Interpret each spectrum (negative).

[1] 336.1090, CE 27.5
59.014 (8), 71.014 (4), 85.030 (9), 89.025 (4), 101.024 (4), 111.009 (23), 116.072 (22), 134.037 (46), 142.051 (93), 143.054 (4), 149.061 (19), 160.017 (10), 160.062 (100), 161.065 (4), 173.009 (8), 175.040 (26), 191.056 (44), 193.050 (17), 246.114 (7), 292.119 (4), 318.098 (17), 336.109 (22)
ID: The ion is C16H18NO7-. Likely class: Carboxylic acids and derivatives. Estimated probability 1.00.
Peak formulas, by exact mass: 59.014 = C2H3O2-; 71.014 = C3H3O2-; 85.030 = C4H5O2-; 111.009 = C5H3O3-; 116.072 = C5H10NO2-; 134.037 = C8H6O2-•; 142.051 = C6H8NO3- loss of C10H10O4; 149.061 = C9H9O2- loss of C7H9NO5; 160.062 = C6H10NO4- loss of C10H8O3; 173.009 = C6H5O6- loss of C10H13NO; 175.040 = C10H7O3- loss of C6H11NO4; 191.056 = C7H11O6- loss of C9H7NO; 193.050 = C10H9O4- loss of C6H9NO3; 246.114 = C14H16NO3- loss of C2H2O4; 318.098 = C16H16NO6- loss of H2O; 336.109 = precursor

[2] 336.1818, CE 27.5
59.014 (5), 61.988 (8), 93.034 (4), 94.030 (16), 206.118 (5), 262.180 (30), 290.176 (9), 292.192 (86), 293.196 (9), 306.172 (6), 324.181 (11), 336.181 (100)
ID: The ion is C18H26NO5-. Estimated probability 0.98.
Peak formulas, by exact mass: 59.014 = C2H3O2-; 93.034 = C6H5O-; 94.030 = C5H4NO-; 206.118 = C12H16NO2- loss of C6H10O3; 290.176 = C17H24NO3- loss of CH2O2; 292.192 = C17H26NO3- loss of CO2; 306.172 = C17H24NO4- loss of CH2O; 336.181 = precursor

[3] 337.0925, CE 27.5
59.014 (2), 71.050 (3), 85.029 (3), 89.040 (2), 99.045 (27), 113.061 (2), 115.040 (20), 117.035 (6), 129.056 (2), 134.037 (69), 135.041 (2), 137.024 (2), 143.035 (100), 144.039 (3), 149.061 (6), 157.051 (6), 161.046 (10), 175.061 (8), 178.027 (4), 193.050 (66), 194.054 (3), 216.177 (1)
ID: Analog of feruloyl malate (COc1cc(C=CC(=O)OC(CC(=O)O)C(=O)O)ccc1O); mass difference +28.0313, +C2H4. Likely C16H18O8, observed as [M-H]-. The formula is firmer than the structure. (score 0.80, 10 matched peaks).
Peak formulas, by exact mass: 71.050 = C4H7O-; 89.040 = C7H5-; 99.045 = C5H7O2-; 117.035 = C8H5O-; 134.037 = C8H6O2-•; 143.035 = C6H7O4- loss of C10H10O4; 149.061 = C9H9O2- loss of C7H8O6; 161.046 = C6H9O5- loss of C10H8O3; 193.050 = C10H9O4- loss of C6H8O4

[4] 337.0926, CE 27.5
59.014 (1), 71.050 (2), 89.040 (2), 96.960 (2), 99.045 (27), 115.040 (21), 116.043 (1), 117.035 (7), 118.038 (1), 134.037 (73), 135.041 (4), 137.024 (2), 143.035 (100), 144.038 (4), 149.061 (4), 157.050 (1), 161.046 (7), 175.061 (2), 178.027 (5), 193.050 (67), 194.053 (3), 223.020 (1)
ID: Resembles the [M-H]- spectrum of feruloyl malate (COc1cc(C=CC(=O)OC(CC(=O)O)C(=O)O)ccc1O, m/z 309.0616); the precursor differs by +C2H4. Ion C16H17O8-, neutral C16H18O8. The scaffold is a hypothesis. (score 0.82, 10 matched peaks).
Peak formulas, by exact mass: 71.050 = C4H7O-; 89.040 = C7H5-; 99.045 = C5H7O2-; 117.035 = C8H5O-; 134.037 = C8H6O2-•; 143.035 = C6H7O4- loss of C10H10O4; 149.061 = C9H9O2- loss of C7H8O6; 161.046 = C6H9O5- loss of C10H8O3; 193.050 = C10H9O4- loss of C6H8O4

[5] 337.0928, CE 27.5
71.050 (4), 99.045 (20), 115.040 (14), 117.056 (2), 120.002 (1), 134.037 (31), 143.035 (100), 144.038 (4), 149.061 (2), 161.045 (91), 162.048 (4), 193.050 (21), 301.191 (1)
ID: The ion is C16H17O8-. Likely class: Cinnamic acids and derivatives. Estimated probability 1.00.
Peak formulas, by exact mass: 99.045 = C5H7O2-; 115.040 = C5H7O3-; 134.037 = C8H6O2-•; 143.035 = C6H7O4- loss of C10H10O4; 161.045 = C6H9O5- loss of C10H8O3; 193.050 = C10H9O4- loss of C6H8O4

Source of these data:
Study organism: Saraca dives
Instrument: Q Exactive
Study: Reference metabolome of Saraca dives, several tissues, redundant spectra removed
